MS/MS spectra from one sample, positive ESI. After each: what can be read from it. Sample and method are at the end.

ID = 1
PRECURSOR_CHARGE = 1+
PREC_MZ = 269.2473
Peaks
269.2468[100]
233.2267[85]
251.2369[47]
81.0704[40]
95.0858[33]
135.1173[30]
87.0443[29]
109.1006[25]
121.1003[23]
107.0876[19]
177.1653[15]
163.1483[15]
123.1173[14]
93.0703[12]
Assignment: The ion is C17H33O2+. It comes off at 282 s.
Assigned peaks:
  81.0704: C6H9+
  87.0443: C4H7O2+
  93.0703: C7H9+
  95.0858: C7H11+
  109.1006: C8H13+
  121.1003: C9H13+
  123.1173: C9H15+
  135.1173: C10H15+
  233.2267: C17H29+
  251.2369: C17H31O+
  269.2468: C17H33O2+ precursor

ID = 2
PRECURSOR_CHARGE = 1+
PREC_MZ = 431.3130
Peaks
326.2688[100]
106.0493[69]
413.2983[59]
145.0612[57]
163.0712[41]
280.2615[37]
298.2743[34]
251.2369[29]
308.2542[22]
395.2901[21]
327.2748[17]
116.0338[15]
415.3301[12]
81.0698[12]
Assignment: Likely formula C22H42N2O6 ([M+H]+, ion C22H43N2O6+). Class: Carboxylic acids and derivatives. It comes off at 284 s.
Assigned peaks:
  81.0698: C6H9+
  106.0493: C3H8NO3+
  116.0338: C4H6NO3+
  145.0612: C5H9N2O3+
  163.0712: C5H11N2O4+
  251.2369: C17H31O+
  280.2615: C18H34NO+
  298.2743: C18H36NO2+
  326.2688: C19H36NO3+
  395.2901: C22H39N2O4+
  413.2983: C22H41N2O5+
Candidates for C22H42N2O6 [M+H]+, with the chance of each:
  N-3-hydroxy-13-methyl-hexadecanoyl glycyl-serine, CC(C)CCCCCCCCCCCC(O)CC(=O)NCC(=O)NC(CO)C(=O)O (0.46)
  CCCCCCCCCCCCCCC(O)CC(=O)NCC(=O)NC(CO)C(=O)O (in silico) (0.04)
  something else (0.50)

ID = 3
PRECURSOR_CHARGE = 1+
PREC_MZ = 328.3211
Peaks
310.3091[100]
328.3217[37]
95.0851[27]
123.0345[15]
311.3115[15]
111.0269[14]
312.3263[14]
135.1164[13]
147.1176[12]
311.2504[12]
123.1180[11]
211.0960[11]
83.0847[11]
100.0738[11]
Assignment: The ion is C20H42NO2+. It comes off at 285 s.
Assigned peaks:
  83.0847: C6H11+
  95.0851: C7H11+
  135.1164: C10H15+
  147.1176: C11H15+
  310.3091: C20H40NO+
  328.3217: C20H42NO2+ precursor

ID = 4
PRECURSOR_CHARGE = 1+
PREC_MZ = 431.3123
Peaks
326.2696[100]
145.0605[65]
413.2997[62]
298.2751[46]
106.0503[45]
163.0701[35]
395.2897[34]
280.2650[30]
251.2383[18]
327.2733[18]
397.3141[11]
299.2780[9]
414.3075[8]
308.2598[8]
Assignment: Likely formula C22H42N2O6 ([M+H]+, ion C22H43N2O6+). Class: Carboxylic acids and derivatives. It comes off at 286 s.
Assigned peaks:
  106.0503: C3H8NO3+
  145.0605: C5H9N2O3+
  163.0701: C5H11N2O4+
  280.2650: C18H34NO+
  298.2751: C18H36NO2+
  308.2598: C19H34NO2+
  326.2696: C19H36NO3+
  395.2897: C22H39N2O4+
  413.2997: C22H41N2O5+
Candidates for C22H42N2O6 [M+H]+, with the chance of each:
  N-3-hydroxy-13-methyl-hexadecanoyl glycyl-serine, CC(C)CCCCCCCCCCCC(O)CC(=O)NCC(=O)NC(CO)C(=O)O (0.46)
  CCCCCCCCCCCCCCC(O)CC(=O)NCC(=O)NC(CO)C(=O)O (in silico) (0.04)
  something else (0.50)

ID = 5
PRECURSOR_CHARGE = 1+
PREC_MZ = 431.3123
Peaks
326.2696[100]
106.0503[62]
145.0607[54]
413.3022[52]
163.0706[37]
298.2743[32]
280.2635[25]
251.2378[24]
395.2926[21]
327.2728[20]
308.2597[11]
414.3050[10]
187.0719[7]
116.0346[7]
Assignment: Likely formula C22H42N2O6 ([M+H]+, ion C22H43N2O6+). Class: Carboxylic acids and derivatives. It comes off at 287 s.
Assigned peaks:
  106.0503: C3H8NO3+
  116.0346: C4H6NO3+
  145.0607: C5H9N2O3+
  163.0706: C5H11N2O4+
  187.0719: C7H11N2O4+
  251.2378: C17H31O+
  280.2635: C18H34NO+
  298.2743: C18H36NO2+
  308.2597: C19H34NO2+
  326.2696: C19H36NO3+
  413.3022: C22H41N2O5+
Candidates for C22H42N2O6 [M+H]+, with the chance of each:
  N-3-hydroxy-13-methyl-hexadecanoyl glycyl-serine, CC(C)CCCCCCCCCCCC(O)CC(=O)NCC(=O)NC(CO)C(=O)O (0.46)
  CCCCCCCCCCCCCCC(O)CC(=O)NCC(=O)NC(CO)C(=O)O (in silico) (0.04)
  something else (0.50)

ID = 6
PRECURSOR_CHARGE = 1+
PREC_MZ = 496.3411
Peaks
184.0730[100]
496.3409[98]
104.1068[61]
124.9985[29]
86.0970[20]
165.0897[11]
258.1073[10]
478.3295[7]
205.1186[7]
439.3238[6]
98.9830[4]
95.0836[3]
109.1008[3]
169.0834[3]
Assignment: Lipid: LPC 16:0 (C24H50NO7P, [M+H]+). It comes off at 287 s.
Assigned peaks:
  86.0970: C5H12N+
  98.9830: H4O4P+
  104.1068: C5H14NO+
  124.9985: C2H6O4P+
  165.0897: C10H13O2+
  184.0730: C5H15NO4P+
  478.3295: C24H49NO6P+
  496.3409: C24H51NO7P+ precursor

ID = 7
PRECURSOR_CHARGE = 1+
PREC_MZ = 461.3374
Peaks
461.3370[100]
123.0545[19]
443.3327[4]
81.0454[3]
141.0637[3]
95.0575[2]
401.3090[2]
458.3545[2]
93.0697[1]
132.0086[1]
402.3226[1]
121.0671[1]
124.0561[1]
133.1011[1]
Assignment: The ion is C27H45N2O4+. It comes off at 288 s.
Assigned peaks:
  81.0454: C4H5N2+
  93.0697: C7H9+
  123.0545: C6H7N2O+
  133.1011: C10H13+
Candidates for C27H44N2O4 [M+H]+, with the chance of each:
  CCCCCCCCC=CCCCCCCCC(=O)OCC1COC(C)(c2cnccn2)O1 (0.19)
  CCCCCCCCC=CCCCCCCCC(=O)OC1COC(C)(c2cnccn2)OC1 (0.16)
  something else (0.65)

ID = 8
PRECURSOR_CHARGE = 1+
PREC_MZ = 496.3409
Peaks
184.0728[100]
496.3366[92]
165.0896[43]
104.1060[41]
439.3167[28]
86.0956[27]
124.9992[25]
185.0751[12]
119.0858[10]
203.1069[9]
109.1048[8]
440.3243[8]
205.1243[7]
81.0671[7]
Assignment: Lipid: LPC 16:0 (C24H50NO7P, [M+H]+). The spectrum gives chain length, not branching or attachment site. It comes off at 288 s.
Assigned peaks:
  86.0956: C5H12N+
  104.1060: C5H14NO+
  119.0858: C9H11+
  124.9992: C2H6O4P+
  165.0896: C10H13O2+
  184.0728: C5H15NO4P+
  203.1069: C13H15O2+
  439.3167: C22H48O6P+
  496.3366: C24H51NO7P+ precursor

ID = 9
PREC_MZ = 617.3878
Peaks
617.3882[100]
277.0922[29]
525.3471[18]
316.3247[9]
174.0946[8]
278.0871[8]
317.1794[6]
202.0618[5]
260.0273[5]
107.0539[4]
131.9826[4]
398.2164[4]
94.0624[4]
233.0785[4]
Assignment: No annotation. It comes off at 290 s.

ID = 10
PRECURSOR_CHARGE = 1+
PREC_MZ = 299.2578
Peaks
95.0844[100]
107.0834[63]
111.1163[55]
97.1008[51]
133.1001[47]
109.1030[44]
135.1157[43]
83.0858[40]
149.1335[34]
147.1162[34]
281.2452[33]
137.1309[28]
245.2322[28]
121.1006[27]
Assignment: The ion is C18H35O3+. It comes off at 294 s.
Assigned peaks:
  83.0858: C6H11+
  95.0844: C7H11+
  97.1008: C7H13+
  111.1163: C8H15+
  121.1006: C9H13+
  133.1001: C10H13+
  135.1157: C10H15+
  147.1162: C11H15+
  281.2452: C18H33O2+

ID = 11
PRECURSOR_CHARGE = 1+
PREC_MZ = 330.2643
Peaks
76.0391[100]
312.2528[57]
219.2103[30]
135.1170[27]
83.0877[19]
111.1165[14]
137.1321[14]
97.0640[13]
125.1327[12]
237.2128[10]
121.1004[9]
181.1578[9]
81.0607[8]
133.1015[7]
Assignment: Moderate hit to 3-hydroxyhexadecanoyl glycine, CCCCCCCCCCCCCC(O)CC(=O)NCC(=O)O; C18H35NO4 as [M+H]+. The formula is firmer than the structure. Branching and double-bond position are not determined by this spectrum. Compound class: Carboxylic acids and derivatives. It comes off at 297 s.
Assigned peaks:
  76.0391: C2H6NO2+
  97.0640: C6H9O+
  111.1165: C8H15+
  121.1004: C9H13+
  125.1327: C9H17+
  135.1170: C10H15+
  137.1321: C10H17+
  219.2103: C16H27+
  312.2528: C18H34NO3+

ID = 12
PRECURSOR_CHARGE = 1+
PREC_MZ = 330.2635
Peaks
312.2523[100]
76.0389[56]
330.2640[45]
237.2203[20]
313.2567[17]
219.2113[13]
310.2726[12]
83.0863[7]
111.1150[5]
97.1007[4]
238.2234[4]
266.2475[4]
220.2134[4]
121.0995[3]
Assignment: C18H35NO4, seen as [M+H]+. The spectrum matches 3-hydroxyhexadecanoyl glycine, CCCCCCCCCCCCCC(O)CC(=O)NCC(=O)O (MSI level 2). Chain isomers are possible. Compound class: Organic acids and derivatives / Carboxylic acids and derivatives. It comes off at 299 s.
Assigned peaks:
  76.0389: C2H6NO2+
  83.0863: C6H11+
  97.1007: C7H13+
  219.2113: C16H27+
  237.2203: C16H29O+
  266.2475: C17H32NO+
  312.2523: C18H34NO3+
  330.2640: C18H36NO4+ precursor

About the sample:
Organism: Homo sapiens
Acquired on: maXis
Sample metadata: clinical group: healthy; material: feces; method: reverse phase C18, ESI positive, maXis II; extract: methanol-water (1:1)
Data set: twin study
Accession: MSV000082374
